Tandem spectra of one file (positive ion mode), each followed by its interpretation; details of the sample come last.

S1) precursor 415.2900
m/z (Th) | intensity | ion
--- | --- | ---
70.0655 | 19 | C4H8N+
72.0811 | 36 | C4H10N+
73.0651 | 9 | C4H9O+
84.0810 | 9 | C5H10N+
86.0966 | 100 | C5H12N+
87.0999 | 6 | 
89.0599 | 15 | 
110.0712 | 5 | C5H8N3+
117.0912 | 11 | C6H13O2+
120.0810 | 13 | C8H10N+
129.1022 | 7 | C6H13N2O+
130.0653 | 5 | C9H8N+
132.1022 | 10 | C6H14NO2+
133.0862 | 8 | 
143.1180 | 18 | C7H15N2O+
157.1337 | 13 | C8H17N2O+
171.1130 | 14 | C8H15N2O2+
185.1289 | 13 | C9H17N2O2+
199.1806 | 9 | C11H23N2O+
231.1705 | 9 | C11H23N2O3+ (loss of C9H16N2O2)
245.1859 | 16 | C12H25N2O3+ (loss of C8H14N2O2)
284.1970 | 7 | C14H26N3O3+ (loss of C6H13NO2)
Annotation: Ion C20H39N4O5+, likely [M+H]+ of C20H38N4O5; structure open. Class: Polypeptides. Observed at 154 s.

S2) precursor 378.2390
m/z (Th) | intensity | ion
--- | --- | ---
72.0811 | 40 | C4H10N+
86.0966 | 100 | C5H12N+
87.0998 | 5 | 
120.0808 | 10 | C8H10N+
166.0863 | 7 | C9H12NO2+
185.1649 | 76 | C10H21N2O+ (loss of C10H11NO3)
186.1686 | 8 | 
213.1599 | 30 | C11H21N2O2+ (loss of C9H11NO2)
Annotation: Ion C20H32N3O4+, likely [M+H]+ of C20H31N3O4; structure open. Class: Polypeptides. Observed at 152 s.
Structure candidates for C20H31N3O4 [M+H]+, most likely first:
Ile-Val-Phe, CCC(C)C(N)C(=O)NC(C(=O)NC(Cc1ccccc1)C(=O)O)C(C)C: 0.44
Leu-Val-Phe, CC(C)CC(N)C(=O)NC(C(=O)NC(Cc1ccccc1)C(=O)O)C(C)C: 0.04
Val-Ile-Phe, CCC(C)C(NC(=O)C(N)C(C)C)C(=O)NC(Cc1ccccc1)C(=O)O: 0.03
other: 0.49

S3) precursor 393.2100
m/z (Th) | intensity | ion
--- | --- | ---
70.0655 | 37 | C4H8N+
72.0811 | 15 | C4H10N+
86.0966 | 100 | C5H12N+
87.0555 | 8 | C3H7N2O+
104.0529 | 13 | 
120.0809 | 73 | C8H10N+
129.1021 | 8 | C6H13N2O+
130.0653 | 13 | C9H8N+
141.1024 | 10 | C7H13N2O+
143.1181 | 12 | C7H15N2O+
155.1180 | 13 | C8H15N2O+
166.0863 | 15 | C9H12NO2+
175.0866 | 13 | C10H11N2O+
183.1130 | 15 | C9H15N2O2+
200.1394 | 69 | C9H18N3O2+ (loss of C10H11NO3)
213.1640 | 12 | C16H21+ (loss of C3H8N4O5)
217.0976 | 13 | C12H13N2O2+ (loss of C7H16N2O3)
228.1343 | 15 | C10H18N3O3+ (loss of C9H11NO2)
231.1745 | 22 | C16H23O+ (loss of C3H6N4O4)
234.1239 | 41 | C12H16N3O2+ (loss of C7H13NO3)
263.1396 | 17 | C14H19N2O3+ (loss of C5H10N2O2)
313.1463 | 13 | 
Annotation: Ion C19H29N4O5+, likely [M+H]+ of C19H28N4O5; structure open. Class: Polypeptides. Observed at 146 s.

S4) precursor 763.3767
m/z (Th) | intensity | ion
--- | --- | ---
70.0655 | 87 | C4H8N+
72.0812 | 41 | C4H10N+
84.0445 | 11 | C4H6NO+
84.0810 | 15 | C5H10N+
86.0965 | 100 | C5H12N+
87.0553 | 9 | C3H7N2O+
88.0394 | 8 | C3H6NO2+
102.0550 | 7 | C4H8NO2+
110.0719 | 7 | C5H8N3+
120.0807 | 34 | C8H10N+
129.0653 | 8 | C5H9N2O2+
129.1022 | 27 | C6H13N2O+
130.0505 | 7 | C5H8NO3+
136.0759 | 14 | C8H10NO+
159.0925 | 25 | C10H11N2+
180.1024 | 77 | C10H14NO2+
187.1080 | 34 | C8H15N2O3+
213.0858 | 10 | 
279.1343 | 11 | 
327.1672 | 11 | 
397.1250 | 8 | 
457.8344 | 8 | 
Annotation: Ion C36H52N8NaO9+, likely [M+Na]+ of C36H52N8O9; structure open. Class: Polypeptides. Another ion of the same compound would help confirm this. Observed at 165 s.

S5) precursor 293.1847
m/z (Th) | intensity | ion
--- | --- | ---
86.0966 | 22 | C5H12N+
120.0808 | 100 | C8H10N+ (loss of C8H15NO3)
121.0842 | 9 | 
146.1176 | 33 | C7H16NO2+ (loss of C9H9NO)
293.1849 | 4 | C16H25N2O3+ precursor
Annotation: Ion C16H25N2O3+, likely [M+H]+ of C16H24N2O3; structure open. Class: Carboxylic acids and derivatives. Observed at 169 s.
Structure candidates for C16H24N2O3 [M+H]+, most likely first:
COC(=O)C(CC(C)C)NC(=O)C(N)Cc1ccccc1: 0.46
COC(=O)C(Cc1ccccc1)NC(=O)C(N)CC(C)C: 0.07
CCC(C)C(NC(=O)C(N)Cc1ccccc1)C(=O)OC (in silico): 0.03
other: 0.44

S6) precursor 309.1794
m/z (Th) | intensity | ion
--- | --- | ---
70.0656 | 9 | C4H8N+
84.0810 | 6 | C5H10N+
86.0966 | 24 | C5H12N+
119.0492 | 5 | C8H7O+ (loss of C8H18N2O3)
120.0808 | 5 | C8H10N+ (loss of C8H15NO4)
136.0759 | 100 | C8H10NO+ (loss of C8H15NO3)
137.0794 | 8 | 
146.1177 | 25 | C7H16NO2+ (loss of C9H9NO2)
309.1804 | 5 | C16H25N2O4+ precursor
Annotation: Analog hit: H-Tyr-Leu-OH | CC(C)CC(NC(=O)C(N)Cc1ccc(O)cc1)C(=O)O | [M+H]+ | delta +14.0157 | +CH2. (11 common, 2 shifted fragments) So [M+H]+ of C16H24N2O4. Probably one more CH2 (methylated form or homolog); the site is not known. The scaffold is a hypothesis. Observed at 144 s.

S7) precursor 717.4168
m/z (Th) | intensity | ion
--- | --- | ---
70.0655 | 61 | C4H8N+
72.0811 | 16 | C4H10N+
86.0966 | 45 | C5H12N+
120.0808 | 50 | C8H10N+
121.0841 | 4 | 
132.1021 | 11 | C6H14NO2+
185.1649 | 42 | C10H21N2O+
186.1687 | 4 | 
213.1600 | 39 | C11H21N2O2+
214.1633 | 4 | 
229.1548 | 100 | C11H21N2O3+
230.1580 | 11 | 
249.1238 | 7 | C13H17N2O3+
277.1180 | 18 | 
333.0635 | 7 | 
360.2283 | 8 | C20H30N3O3+
489.2703 | 8 | 
Annotation: Ion C36H57N6O9+, likely [M+H]+ of C36H56N6O9; structure open. Class: Polypeptides. Observed at 187 s.

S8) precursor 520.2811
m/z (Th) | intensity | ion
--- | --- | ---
70.0655 | 18 | C4H8N+
72.0811 | 14 | C4H10N+
84.0810 | 8 | C5H10N+
86.0966 | 100 | C5H12N+
87.0997 | 5 | 
110.0714 | 4 | C5H8N3+
120.0810 | 10 | C8H10N+
129.1024 | 7 | C6H13N2O+
136.0758 | 4 | C8H10NO+
150.0585 | 13 | C5H12NO2S+
171.1128 | 7 | C8H15N2O2+
173.1286 | 40 | C8H17N2O2+
174.1322 | 5 | 
201.1234 | 30 | C9H17N2O3+
207.0803 | 10 | 
314.2051 | 6 | C10H28N5O6+
320.1643 | 13 | C13H26N3O4S+
Annotation: Ion C22H42N5O7S+, likely [M+H]+ of C22H41N5O7S; structure open. Class: Polypeptides. Observed at 152 s.

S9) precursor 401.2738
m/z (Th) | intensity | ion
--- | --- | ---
70.0655 | 15 | C4H8N+
72.0811 | 53 | C4H10N+
84.0811 | 5 | C5H10N+
86.0966 | 100 | C5H12N+
87.0997 | 6 | 
120.0809 | 7 | C8H10N+
129.1023 | 22 | C6H13N2O+
132.1016 | 6 | C6H14NO2+
143.1179 | 21 | C7H15N2O+
157.0974 | 11 | C7H13N2O2+
171.1129 | 12 | C8H15N2O2+
225.1601 | 5 | C12H21N2O2+ (loss of C7H16N2O3)
231.1705 | 13 | C11H23N2O3+ (loss of C8H14N2O2)
245.1859 | 20 | C12H25N2O3+ (loss of C7H12N2O2)
270.1808 | 9 | C13H24N3O3+ (loss of C6H13NO2)
Annotation: Ion C19H37N4O5+, likely [M+H]+ of C19H36N4O5; structure open. Class: Polypeptides. Observed at 153 s.

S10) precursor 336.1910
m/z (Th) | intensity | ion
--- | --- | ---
70.0655 | 6 | C4H8N+
86.0966 | 60 | C5H12N+
120.0808 | 40 | C8H10N+
143.1180 | 100 | C7H15N2O+ (loss of C10H11NO3)
144.1218 | 9 | 
166.0864 | 41 | C9H12NO2+ (loss of C8H14N2O2)
167.0903 | 5 | 
171.1129 | 23 | C8H15N2O2+ (loss of C9H11NO2)
Annotation: Ion C17H26N3O4+, likely [M+H]+ of C17H25N3O4; structure open. Observed at 153 s.
Structure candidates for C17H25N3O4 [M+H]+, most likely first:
Gly-Leu-Phe, CC(C)CC(NC(=O)CN)C(=O)NC(Cc1ccccc1)C(=O)O: 0.20
Leu-Gly-Phe, CC(C)CC(N)C(=O)NCC(=O)NC(Cc1ccccc1)C(=O)O: 0.05
Val-Ala-Phe, CC(NC(=O)C(N)C(C)C)C(=O)NC(Cc1ccccc1)C(=O)O: 0.04
other: 0.71

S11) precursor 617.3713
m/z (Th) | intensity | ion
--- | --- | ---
70.0655 | 44 | C4H8N+
72.0810 | 8 | C4H10N+
84.0810 | 4 | C5H10N+
86.0966 | 100 | C5H12N+
87.0999 | 4 | 
120.0808 | 19 | C8H10N+
169.0974 | 4 | C8H13N2O2+
177.1022 | 32 | C10H13N2O+
187.1078 | 63 | C8H15N2O3+
188.1112 | 4 | 
205.0974 | 37 | C11H13N2O2+
206.0997 | 4 | 
273.1591 | 11 | C16H21N2O2+
299.1396 | 5 | C17H19N2O3+
318.1812 | 54 | C17H24N3O3+
319.1848 | 9 | 
403.2704 | 4 | 
Annotation: Ion C31H49N6O7+, likely [M+H]+ of C31H48N6O7; structure open. Class: Polypeptides. Observed at 181 s.

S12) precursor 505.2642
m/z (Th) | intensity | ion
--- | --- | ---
70.0655 | 93 | C4H8N+
72.0811 | 11 | C4H10N+
86.0966 | 30 | C5H12N+
120.0809 | 25 | C8H10N+
229.1549 | 100 | C11H21N2O3+
230.1582 | 11 | 
249.1236 | 7 | C13H17N2O3+
263.1392 | 5 | C14H19N2O3+
279.1336 | 19 | C14H19N2O4+
Annotation: Ion C25H37N4O7+, likely [M+H]+ of C25H36N4O7; structure open. Observed at 149 s.

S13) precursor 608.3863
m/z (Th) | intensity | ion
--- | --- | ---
70.0655 | 5 | 
86.0966 | 6 | 
87.0442 | 12 | C4H7O2+
89.0598 | 100 | C4H9O2+
133.0860 | 58 | C6H13O3+
177.1124 | 16 | C8H17O4+
Annotation: The ion is C26H58NO14+. Class: Organooxygen compounds. Observed at 151 s.

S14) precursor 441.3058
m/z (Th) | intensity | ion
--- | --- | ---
70.0655 | 100 | C4H8N+
72.0811 | 57 | C4H10N+
84.0447 | 6 | C4H6NO+
84.0811 | 12 | C5H10N+
86.0966 | 95 | C5H12N+
110.0716 | 9 | C5H8N3+
116.0707 | 6 | C5H10NO2+
120.0809 | 37 | C8H10N+
129.1022 | 13 | C6H13N2O+
132.1022 | 6 | C6H14NO2+
136.0757 | 21 | C8H10NO+
163.0394 | 7 | C9H7O3+
166.0867 | 7 | C9H12NO2+
173.1289 | 6 | C8H17N2O2+
183.1493 | 12 | C10H19N2O+
185.1646 | 11 | C10H21N2O+
201.1239 | 12 | C9H17N2O3+
211.1449 | 7 | C11H19N2O2+
213.1607 | 9 | C11H21N2O2+
229.1549 | 81 | C11H21N2O3+
230.1582 | 10 | 
249.1586 | 9 | C14H21N2O2+ (loss of C8H20N2O3)
Annotation: Ion C22H41N4O5+, likely [M+H]+ of C22H40N4O5; structure open. Class: Polypeptides. Observed at 157 s.

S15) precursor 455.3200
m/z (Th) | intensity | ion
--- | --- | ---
70.0655 | 70 | C4H8N+
72.0811 | 6 | C4H10N+
86.0966 | 46 | C5H12N+
120.0812 | 7 | C8H10N+
180.1023 | 8 | C10H14NO2+
183.1499 | 4 | C10H19N2O+
199.1806 | 11 | C11H23N2O+
227.1752 | 5 | C12H23N2O2+
229.1549 | 100 | C11H21N2O3+
230.1583 | 12 | 
Annotation: Ion C23H43N4O5+, likely [M+H]+ of C23H42N4O5; structure open. Class: Polypeptides. Observed at 167 s.

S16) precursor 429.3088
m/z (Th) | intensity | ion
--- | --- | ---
69.0703 | 4 | C5H9+
70.0655 | 13 | C4H8N+
72.0813 | 5 | C4H10N+
81.0703 | 5 | C6H9+
86.0966 | 100 | C5H12N+
87.0999 | 5 | 
109.1012 | 5 | C8H13+
120.0808 | 5 | C8H10N+
132.1021 | 4 | C6H14NO2+
157.1340 | 25 | C8H17N2O+
180.1021 | 26 | C10H14NO2+
181.1058 | 6 | 
185.1287 | 21 | C9H17N2O2+
232.0710 | 5 | 
245.1863 | 20 | C12H25N2O3+ (loss of C9H16N2O2)
298.2113 | 6 | C15H28N3O3+ (loss of C6H13NO2)
331.1906 | 6 | 
389.2324 | 18 | 
Annotation: Ion C21H41N4O5+, likely [M+H]+ of C21H40N4O5; structure open. Class: Polypeptides. Observed at 168 s.

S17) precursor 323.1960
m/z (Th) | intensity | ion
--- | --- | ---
95.0856 | 4 | C7H11+
108.0809 | 57 | C7H10N+
109.0843 | 4 | 
138.0914 | 9 | C8H12NO+ (loss of C9H15NO3)
150.0914 | 5 | C9H12NO+ (loss of C8H15NO3)
156.1021 | 9 | C8H14NO2+ (loss of C9H13NO2)
166.0864 | 18 | C9H12NO2+ (loss of C8H15NO2)
168.1021 | 100 | C9H14NO2+ (loss of C8H13NO2)
169.1056 | 11 | 
180.1020 | 52 | C10H14NO2+ (loss of C7H13NO2)
181.1054 | 6 | 
245.1651 | 10 | C15H21N2O+ (loss of C2H6O3)
305.1855 | 16 | C17H25N2O3+ (loss of H2O)
Annotation: Tentative composition C17H27N2O4+. Observed at 172 s.

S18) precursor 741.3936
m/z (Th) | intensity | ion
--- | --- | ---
70.0655 | 100 | C4H8N+
72.0812 | 6 | C4H10N+
86.0966 | 18 | C5H12N+
125.0710 | 27 | C6H9N2O+
130.0651 | 14 | C9H8N+
157.1338 | 6 | C8H17N2O+
159.0914 | 11 | C10H11N2+
167.0815 | 9 | C8H11N2O2+
180.1019 | 10 | C10H14NO2+
185.0923 | 13 | C8H13N2O3+
187.1079 | 38 | C8H15N2O3+
242.1137 | 9 | 
254.1139 | 9 | 
256.1460 | 29 | 
274.1412 | 15 | 
284.1389 | 40 | C16H18N3O2+
285.1420 | 6 | 
353.1610 | 8 | 
371.1722 | 32 | 
372.1735 | 7 | 
555.2936 | 8 | 
557.2720 | 11 | 
Annotation: Ion C36H53N8O9+, likely [M+H]+ of C36H52N8O9; structure open. Class: Polypeptides. Observed at 165 s.

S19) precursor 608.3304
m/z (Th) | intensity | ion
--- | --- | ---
70.0655 | 6 | C4H8N+
72.0811 | 4 | C4H10N+
74.0604 | 14 | C3H8NO+
86.0966 | 27 | C5H12N+
101.0710 | 12 | C4H9N2O+
120.0809 | 33 | C8H10N+
132.1021 | 4 | C6H14NO2+
142.1228 | 5 | C8H16NO+
143.1180 | 5 | C7H15N2O+
187.1442 | 100 | C9H19N2O2+
188.1475 | 8 | 
215.1393 | 25 | C10H19N2O3+
235.1078 | 44 | C12H15N2O3+
236.1115 | 6 | 
263.1026 | 20 | C13H15N2O4+
279.1700 | 9 | C15H23N2O3+
330.1657 | 27 | C14H24N3O6+
331.1687 | 5 | 
Annotation: Ion C29H46N5O9+, likely [M+H]+ of C29H45N5O9; structure open. Observed at 180 s.

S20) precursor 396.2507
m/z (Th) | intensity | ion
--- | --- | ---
70.0655 | 12 | C4H8N+
72.0811 | 5 | C4H10N+
81.0699 | 5 | C6H9+
86.0966 | 19 | C5H12N+
87.0442 | 5 | C4H7O2+
95.0603 | 6 | C5H7N2+
95.0856 | 3 | C7H11+
99.0804 | 4 | C6H11O+
109.1012 | 5 | C8H13+
110.0714 | 36 | C5H8N3+
112.0869 | 5 | C5H10N3+
120.0808 | 7 | C8H10N+
121.1011 | 4 | C9H13+
156.0770 | 18 | C6H10N3O2+
180.1020 | 4 | C10H14NO2+
187.1082 | 4 | C8H15N2O3+
202.0605 | 9 | C10H8N3O2+ (loss of C10H26O3)
269.1901 | 4 | C19H25O+ (loss of CH9N3O4)
299.1627 | 7 | 
350.2445 | 23 | C19H32N3O3+ (loss of CH2O2)
351.2454 | 5 | 
396.2495 | 100 | C20H34N3O5+ precursor
Annotation: Ion C20H34N3O5+, likely [M+H]+ of C20H33N3O5; structure open. Class: Carboxylic acids and derivatives. Observed at 173 s.
Structure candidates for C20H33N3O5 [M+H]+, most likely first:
O=C(O)CCCCCCCCCCCCC(=O)NC(Cc1cnc[nH]1)C(=O)O (in silico): 0.15
CCCCCCCCCCOC(=O)CCC(=O)NC(Cc1cnc[nH]1)C(=O)O (in silico): 0.03
other: 0.82

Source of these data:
Organism: Rattus norvegicus
MS platform: Q Exactive
Preparation in this study: Fecal pellets (50 mg) extracted with 50% MeOH, bead homogenized, lyophilized, resuspended in 50% MeOH; Vanquish UHPLC Kinetex C18, Q Exactive, positive mode, MS/MS.
Material: feces
Study: ONR RatStudy
Tags: Sleep Deprivation
